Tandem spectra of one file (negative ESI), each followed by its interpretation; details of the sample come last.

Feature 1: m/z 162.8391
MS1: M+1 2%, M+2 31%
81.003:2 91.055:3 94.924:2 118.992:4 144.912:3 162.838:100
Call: No confident match or formula. tR 8.5 min. Collision energy 35.

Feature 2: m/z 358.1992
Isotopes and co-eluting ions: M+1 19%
78.958:48 96.008:11[C4H2NO2-] 96.969:16 109.016:88[C5H3NO2-•] 109.897:6 129.103:100[C6H13N2O-] 130.087:39[C6H12NO2-] 138.092:9[C8H12NO-] 145.930:7 166.086:42[C9H12NO2-] 210.076:93[C10H12NO4-] 226.118:19[C10H16N3O3-] 227.102:9[C10H15N2O4-] 257.205:9 259.016:6 318.162:6 323.159:10[C16H23N2O5- loss of H2O + NH3] 340.186:53[C16H26N3O5- loss of H2O]
Call: C16H28N3O6-; most likely C16H29N3O6 as [M-H]-. No structure assigned. tR 7.7 min. Collision energy 35.

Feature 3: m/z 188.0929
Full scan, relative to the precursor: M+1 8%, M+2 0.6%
100.076:9[C5H10NO- loss of C3H4O3] 116.071:28[C5H10NO2- loss of C3H4O2] 126.092:5[C7H12NO- loss of CH2O3] 141.867:8 142.086:2[C7H12NO2- loss of CH2O2] 144.102:27[C7H14NO2- loss of CO2] 188.092:100[precursor]
Call: N-Lactoyl-valine (N-Lac-Val), C8H15NO4, [M-H]-, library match (level 2). SMILES CC(O)C(O)=NC(C(=O)O)C(C)C. Class: Carboxylic acids and derivatives. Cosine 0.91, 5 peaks. tR 7.0 min. Collision energy 35.

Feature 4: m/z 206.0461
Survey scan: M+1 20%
51.957:9 83.884:9 84.905:9 99.945:16 104.050:59[C7H6N-] 114.112:8 115.838:9 119.036:10[C7H5NO-•] 123.093:10 125.872:23 147.032:20[C8H5NO2-•] 148.039:15[C8H6NO2- loss of C2H2O2] 175.026:18[C9H5NO3-•] 176.034:45[C9H6NO3- loss of CH2O] 206.045:100[precursor]
Call: Composition C10H8NO4-; not identified further. tR 6.7 min. Collision energy 35.

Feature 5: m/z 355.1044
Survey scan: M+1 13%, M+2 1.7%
71.013:9[C3H3O2-] 75.008:8[C2H3O3-] 85.029:43[C4H5O2-] 87.008:6[C3H3O3-] 92.026:9 93.034:7[C6H5O-] 95.013:17[C5H3O2-] 99.008:17[C4H3O3-] 103.003:4[C3H3O4-] 113.024:58[C5H5O3-] 115.003:3 117.019:5[C4H5O4-] 129.018:5[C5H5O4-] 136.016:10[C7H4O3-•] 137.024:13[C7H5O3-] 175.024:7[C6H7O6-] 179.070:100[C10H11O3-] 355.103:4[precursor]
Call: C16H19O9-; most likely C16H20O9 as [M-H]-. No structure assigned. Class: Organooxygen compounds. tR 8.8 min. Collision energy 35.
Ranked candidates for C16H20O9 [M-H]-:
- CCCOC(=O)c1ccc(OC2OC(C(=O)O)C(O)C(O)C2O)cc1 (in silico) (0.15)
- CC(C)OC(=O)c1ccc(OC2OC(C(=O)O)C(O)C(O)C2O)cc1 (in silico) (0.03)
- none of these (0.82)

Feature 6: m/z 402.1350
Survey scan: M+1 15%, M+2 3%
99.056:5[C4H7N2O-] 114.055:10[C5H8NO2-] 141.066:10[C6H9N2O2-] 147.059:3 189.069:100 287.069:22[C11H15N2O5S-]
Call: C16H24N3O7S-; most likely C16H25N3O7S as [M-H]-. No structure assigned. Class: Carboxylic acids and derivatives. tR 7.0 min. Collision energy 35.
Ranked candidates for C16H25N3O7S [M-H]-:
- CSCCC(NC(C)=O)C(=O)NC(CC(=O)O)C(=O)N1CCCC1C(=O)O (in silico) (0.23)
- none of these (0.77)

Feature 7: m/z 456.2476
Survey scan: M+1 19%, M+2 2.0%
113.071:2[C5H9N2O-] 114.055:2[C5H8NO2-] 116.071:21[C5H10NO2-] 127.087:3[C6H11N2O-] 129.103:8[C6H13N2O-] 153.066:5[C7H9N2O2-] 155.082:7[C7H11N2O2-] 172.108:6[C7H14N3O2-] 173.092:2[C7H13N2O3-] 184.108:2[C8H14N3O2-] 186.124:4[C8H16N3O2-] 195.113:2[C10H15N2O2-] 202.118:2[C8H16N3O3-] 226.155:39[C11H20N3O2-] 270.145:21[C12H20N3O4-] 426.234:7[C19H32N5O6- loss of CH2O] 438.233:3[C20H32N5O6- loss of H2O] 456.244:100[precursor]
Call: C20H34N5O7-; most likely C20H35N5O7 as [M-H]-. No structure assigned. tR 6.8 min. Collision energy 35.

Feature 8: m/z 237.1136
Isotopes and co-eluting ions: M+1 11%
73.025:9 73.947:9 83.880:9 109.045:9 116.928:26 121.079:10 125.864:9 136.901:11 149.096:11[C10H13O- loss of C3H4O3] 151.112:19[C10H15O- loss of C3H2O3] 152.034:14 153.872:9 158.077:8 161.941:10 172.083:9 177.091:20[C11H13O2- loss of C2H4O2] 219.101:86[C13H15O3- loss of H2O] 237.112:100[precursor]
Call: Composition C13H17O4-; not identified further. tR 8.6 min. Collision energy 35.

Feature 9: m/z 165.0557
72.993:11[C2HO3- loss of C7H8] 78.958:21 91.054:2 96.960:13 96.969:26 101.039:4 108.937:4 117.034:3 119.049:26[C8H7O- loss of CH2O2] 121.029:100[C7H5O2- loss of C2H4O] 136.931:9 147.044:60[C9H7O2- loss of H2O] 165.055:28[precursor]
Call: Composition C9H9O3-; not identified further. Class: Phenylpropanoic acids. tR 7.8 min. Collision energy 35.

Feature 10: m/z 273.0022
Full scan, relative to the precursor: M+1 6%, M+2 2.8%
64.014:2 64.965:2 78.958:29[O3P-] 96.969:100[H2O4P-] 142.123:3 148.810:5 148.819:3 175.024:3 193.076:4 227.879:2
Call: C6H10O10P-; most likely C6H11O10P as [M-H]-. No structure assigned. Class: Organooxygen compounds. tR 6.7 min. Collision energy 35.
Ranked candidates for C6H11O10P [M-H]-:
- glucuronic acid 1-phosphate, O=C(O)C1OC(OP(=O)(O)O)C(O)C(O)C1O (0.06)
- 6-phospho-2-dehydro-gluconate, O=C(O)C(=O)C(O)C(O)C(O)COP(=O)(O)O (0.06)
- 2,3,4-trihydroxy-6-oxo-5-phosphonooxyhexanoic acid, O=CC(OP(=O)(O)O)C(O)C(O)C(O)C(=O)O (0.06)
- 4,5,6-trihydroxy-2-oxo-3-phosphonooxyhexanoic acid, O=C(O)C(=O)C(OP(=O)(O)O)C(O)C(O)CO (0.04)
- none of these (0.78)

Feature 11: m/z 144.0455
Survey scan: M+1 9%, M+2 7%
105.036:1 116.050:1[C8H6N- loss of CO] 126.034:1 144.045:100[precursor]
Call: C9H6NO-; most likely C9H7NO as [M-H]-. No structure assigned. tR 7.4 min. Collision energy 35.
Ranked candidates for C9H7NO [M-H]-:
- Indole-3-carboxaldehyde, O=Cc1c[nH]c2ccccc12 (0.27)
- none of these (0.73)

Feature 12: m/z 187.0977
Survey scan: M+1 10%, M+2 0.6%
97.065:14[C6H9O- loss of C3H6O3] 123.081:8[C8H11O- loss of CH2O2 + H2O] 125.096:100[C8H13O- loss of CH2O3] 143.107:2 187.097:59[precursor]
Call: Composition C9H15O4-; not identified further. Class: Fatty Acyls. tR 8.5 min. Collision energy 35.

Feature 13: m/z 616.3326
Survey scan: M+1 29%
129.103:3[C6H13N2O-] 173.092:3[C7H13N2O3-] 186.124:3[C8H16N3O2-] 199.071:3[C8H11N2O4-] 210.124:24[C10H16N3O2-] 226.155:4[C11H20N3O2-] 228.134:22[C10H18N3O3-] 243.182:3[C11H23N4O2-] 356.265:4[C17H34N5O3-] 499.286:18[C22H39N6O7-] 525.265:29[C23H37N6O8- loss of C3H9NO2] 542.292:9[C23H40N7O8- loss of C3H6O2] 555.275:3[C24H39N6O9- loss of C2H7NO] 572.302:8[C24H42N7O9- loss of C2H4O] 573.323:3[C25H45N6O9- loss of HNCO] 586.318:5[C25H44N7O9- loss of CH2O] 599.302:7[C26H43N6O10- loss of NH3] 616.328:100[precursor]
Call: C26H46N7O10-; most likely C26H47N7O10 as [M-H]-. No structure assigned. Class: Carboxylic acids and derivatives. tR 7.8 min. Collision energy 35.

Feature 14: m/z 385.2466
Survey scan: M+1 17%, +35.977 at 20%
82.087:3 87.056:16[C3H7N2O-] 92.919:6 96.873:3 112.985:29 116.071:70[C5H10NO2-] 123.830:3 136.909:10 169.097:6[C8H13N2O2-] 171.149:15[C9H19N2O-] 180.899:7 186.123:4[C8H16N3O2-] 196.098:3 215.139:4[C10H19N2O3-] 270.218:10[C14H28N3O2-] 286.070:3 341.254:6[C17H33N4O3- loss of CO2] 385.244:100[precursor]
Call: C18H33N4O5-; most likely C18H34N4O5 as [M-H]-. No structure assigned. Class: Polypeptides. tR 7.0 min. Collision energy 35.
Ranked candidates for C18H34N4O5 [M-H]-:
- CC(N)C(=O)NC(C(=O)NC(C(=O)NC(C(=O)O)C(C)C)C(C)C)C(C)C (in silico) (0.22)
- none of these (0.78)

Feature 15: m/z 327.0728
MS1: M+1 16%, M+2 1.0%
71.013:8[C3H3O2-] 85.029:38[C4H5O2-] 87.008:6[C3H3O3-] 92.026:15[C6H4O-•] 95.013:16[C5H3O2-] 99.008:16[C4H3O3-] 102.948:33 113.024:58[C5H5O3-] 117.019:5[C4H5O4-] 136.016:18[C7H4O3-•] 143.118:6 146.938:30 151.039:100[C8H7O3-] 174.955:6 175.024:6[C6H7O6-] 190.927:13 229.118:6 327.072:4[precursor]
Call: C14H15O9-; most likely C14H16O9 as [M-H]-. No structure assigned. Class: Organooxygen compounds. tR 7.2 min. Collision energy 35.
Ranked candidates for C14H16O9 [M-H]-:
- COC(=O)c1ccc(OC2OC(C(=O)O)C(O)C(O)C2O)cc1 (in silico) (0.15)
- COC(=O)c1cccc(OC2OC(C(=O)O)C(O)C(O)C2O)c1 (in silico) (0.05)
- none of these (0.80)

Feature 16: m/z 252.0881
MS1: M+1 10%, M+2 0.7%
88.040:77[C3H6NO2-] 99.925:5 102.055:5[C4H8NO2-] 106.042:3 107.050:14[C7H7O- (*Cc1ccc(O)cc1)] 111.851:3 119.049:26[C8H7O-] 134.060:6[C8H8NO-] 136.076:15[C8H10NO-] 146.045:17[C5H8NO4- (*C(N=C(O)C(C)O)C(=O)O)] 163.039:6[C9H7O3- (*C(Cc1ccc(O)cc1)C(=O)O)] 175.026:10 180.065:8[C9H10NO3- loss of C3H4O2] 190.050:10 201.780:2 208.097:23[C11H14NO3- loss of CO2] 230.213:2 252.086:100[precursor]
Call: [M-H]- of N-Lactoyl-tyrosine (N-Lac-Tyr) (C12H15NO5); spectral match. CC(O)C(O)=NC(Cc1ccc(O)cc1)C(=O)O. Belongs to Organic acids and derivatives / Carboxylic acids and derivatives. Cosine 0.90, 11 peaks. tR 6.6 min. Collision energy 35.

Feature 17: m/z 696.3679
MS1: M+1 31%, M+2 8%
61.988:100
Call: Level 4: C39H47FN7O4-. tR 8.1 min. Collision energy 35.

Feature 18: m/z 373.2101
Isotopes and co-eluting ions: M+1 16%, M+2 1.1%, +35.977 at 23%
73.040:22[C2H5N2O-] 111.019:10[C4H3N2O2-] 129.102:8[C6H13N2O-] 130.087:66[C6H12NO2-] 138.055:5[C7H8NO2-] 143.118:30[C7H15N2O-] 143.124:4 155.081:10[C7H11N2O2-] 169.097:5[C8H13N2O2-] 172.108:8[C7H14N3O2-] 174.955:4 187.108:7[C8H15N2O3-] 212.103:6[C9H14N3O3-] 242.186:46[C12H24N3O2-] 299.207:14[C14H27N4O3- loss of C2H2O3] 311.207:5[C15H27N4O3- loss of CH2O3] 343.197:100[C15H27N4O5- loss of CH2O] 373.207:53[precursor]
Call: C16H29N4O6-; most likely C16H30N4O6 as [M-H]-. No structure assigned. tR 7.3 min. Collision energy 35.

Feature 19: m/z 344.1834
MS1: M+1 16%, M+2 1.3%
96.009:27[C4H2NO2-] 109.016:100[C5H3NO2-•] 115.087:98[C5H11N2O-] 116.071:12[C5H10NO2-] 129.102:16[C6H13N2O-] 130.087:50[C6H12NO2-] 143.118:16[C7H15N2O-] 166.086:33[C9H12NO2-] 185.883:25 196.061:13[C9H10NO4-] 210.076:91[C10H12NO4-] 212.103:19[C9H14N3O3-] 213.087:12[C9H13N2O4-] 229.118:17[C10H17N2O4-] 229.872:18 259.128:14[C11H19N2O5- loss of C4H7NO] 309.144:18[C15H21N2O5- loss of H2O + NH3] 326.171:68[C15H24N3O5- loss of H2O]
Call: C15H26N3O6-; most likely C15H27N3O6 as [M-H]-. No structure assigned. Class: Polypeptides. tR 7.0 min. Collision energy 35.

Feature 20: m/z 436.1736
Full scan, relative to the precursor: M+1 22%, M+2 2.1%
93.034:5[C6H5O-] 96.008:12[C4H2NO2-] 109.016:30[C5H3NO2-•] 110.024:78[C5H4NO2-] 115.087:23[C5H11N2O-] 116.914:3 119.049:11[C8H7O-] 148.809:5 148.819:4 157.097:72[C7H13N2O2-] 163.039:9[C9H7O3-] 180.066:4[C9H10NO3-] 192.815:3 216.065:7[C12H10NO3-] 255.097:10[C11H15N2O5-] 260.055:100[C13H10NO5-] 418.160:87[C20H24N3O7- loss of H2O] 436.170:5[precursor]
Call: C20H26N3O8-; most likely C20H27N3O8 as [M-H]-. No structure assigned. Class: Polypeptides. tR 7.7 min. Collision energy 35.
Ranked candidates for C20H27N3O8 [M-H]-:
- CC(=O)NC(C(=O)NC(CC(=O)O)C(=O)NC(Cc1ccc(O)cc1)C(=O)O)C(C)C (in silico) (0.22)
- none of these (0.78)

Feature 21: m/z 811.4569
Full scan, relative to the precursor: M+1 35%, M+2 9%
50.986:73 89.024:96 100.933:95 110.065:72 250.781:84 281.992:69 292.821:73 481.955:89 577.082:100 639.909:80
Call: No annotation. tR 8.3 min. Collision energy 35.

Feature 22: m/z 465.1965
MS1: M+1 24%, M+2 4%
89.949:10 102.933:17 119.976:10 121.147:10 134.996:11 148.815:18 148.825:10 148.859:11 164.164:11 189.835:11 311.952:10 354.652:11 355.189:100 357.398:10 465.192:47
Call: Unknown. tR 8.5 min. Collision energy 35.

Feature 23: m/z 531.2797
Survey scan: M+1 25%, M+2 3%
59.030:3 88.040:10[C3H6NO2-] 130.061:2[C4H8N3O2-] 154.098:2[C7H12N3O-] 181.097:3[C9H13N2O2-] 201.123:4[C9H17N2O3-] 211.119:24[C9H15N4O2-] 229.129:16[C9H17N4O3-] 241.129:3[C10H17N4O3-] 258.145:2[C11H20N3O4-] 259.140:7[C10H19N4O4-] 270.145:2[C12H20N3O4-] 357.214:3 471.255:6[C20H35N6O7- loss of C2H4O2] 483.256:3[C21H35N6O7- loss of CH4O2] 501.266:26[C21H37N6O8- loss of CH2O] 513.265:4[C22H37N6O8- loss of H2O] 531.276:100[precursor]
Call: Composition C22H39N6O9-; not identified further. tR 6.9 min. Collision energy 35.

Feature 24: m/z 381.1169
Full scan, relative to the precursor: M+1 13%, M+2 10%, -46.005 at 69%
50.980:9 72.068:11 96.959:10[HO4S-] 120.984:10 163.087:16[C9H11N2O-] 169.937:11 196.042:52[C9H10NO2S-] 211.090:13[C10H15N2OS-] 259.093:13 269.002:24 303.082:68[C12H19N2O3S2- loss of C2H6O3] 335.109:100[C13H23N2O4S2- loss of CH2O2] 375.090:11
Call: Composition C14H25N2O6S2-; not identified further. Class: Carboxylic acids and derivatives. tR 8.3 min. Collision energy 35.

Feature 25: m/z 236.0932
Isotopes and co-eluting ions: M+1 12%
88.040:100[C3H6NO2-] 91.055:12[C7H7- (*Cc1ccccc1)] 101.940:11 102.948:3 145.930:7 147.044:16[C9H7O2- (*C(Cc1ccccc1)C(=O)O)] 164.071:7[C9H10NO2- (*NC(Cc1ccccc1)C(=O)O)] 192.102:2[C11H14NO2- loss of CO2] 236.092:68[precursor]
Call: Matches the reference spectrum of N-lactoyl-phenylalanine. Formula C12H15NO4, ion [M-H]-, structure CC(O)C(=O)NC(Cc1ccccc1)C(=O)O. (Organic acids and derivatives > Carboxylic acids and derivatives). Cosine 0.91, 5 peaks. tR 8.2 min. Collision energy 35.

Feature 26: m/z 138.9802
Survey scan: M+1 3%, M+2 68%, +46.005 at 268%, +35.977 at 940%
65.073:3 78.892:3 78.958:100[O3P- loss of C2H4O2] 90.103:3 93.935:2 120.058:3 138.979:5[precursor]
Call: Composition C2H4O5P-; not identified further. tR 6.4 min. Collision energy 35.

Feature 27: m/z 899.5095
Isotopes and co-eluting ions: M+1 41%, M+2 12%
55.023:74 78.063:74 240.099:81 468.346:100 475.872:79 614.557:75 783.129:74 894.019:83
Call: No confident match or formula. tR 8.4 min. Collision energy 35.

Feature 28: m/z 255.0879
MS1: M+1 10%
60.985:4 81.894:3 85.029:4 85.984:4 86.036:4 102.956:8 105.054:4 109.065:9[C7H9O-] 153.055:4[C8H9O3-] 167.107:9[C10H15O2- loss of C2O4] 175.024:5[C6H7O6- loss of C6H8] 184.852:4 194.993:4 204.082:4 211.096:100[C11H15O4- loss of CO2] 255.086:22[precursor]
Call: C12H15O6-; most likely C12H16O6 as [M-H]-. No structure assigned. tR 8.2 min. Collision energy 35.

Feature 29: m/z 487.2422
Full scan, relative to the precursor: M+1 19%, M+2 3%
115.050:3 116.035:8[C4H6NO3-] 127.051:3 128.035:91[C5H6NO3-] 130.087:10[C6H12NO2-] 141.102:3 146.045:3 180.102:4[C10H14NO2-] 196.108:2 197.128:31[C10H17N2O2-] 209.092:2 215.103:2 227.102:2 241.118:66[C11H17N2O4-] 457.224:5 469.228:13[C21H33N4O8- loss of H2O] 487.238:100[precursor]
Call: C21H35N4O9-; most likely C21H36N4O9 as [M-H]-. No structure assigned. Class: Carboxylic acids and derivatives. tR 8.3 min. Collision energy 35.

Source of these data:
Sample origin: Homo sapiens
Instrument: Thermo Fusion Tribrid Orbitrap
Run details: clinical group: non-IBD control; treatment: none (non-IBD control); material: colon biopsy; chromatography: Reversed phase; ACQUITY UPLC CSH C18 (100 x 1 mm, 1.7 um); factor: Control; sample source: Biopsy
Project: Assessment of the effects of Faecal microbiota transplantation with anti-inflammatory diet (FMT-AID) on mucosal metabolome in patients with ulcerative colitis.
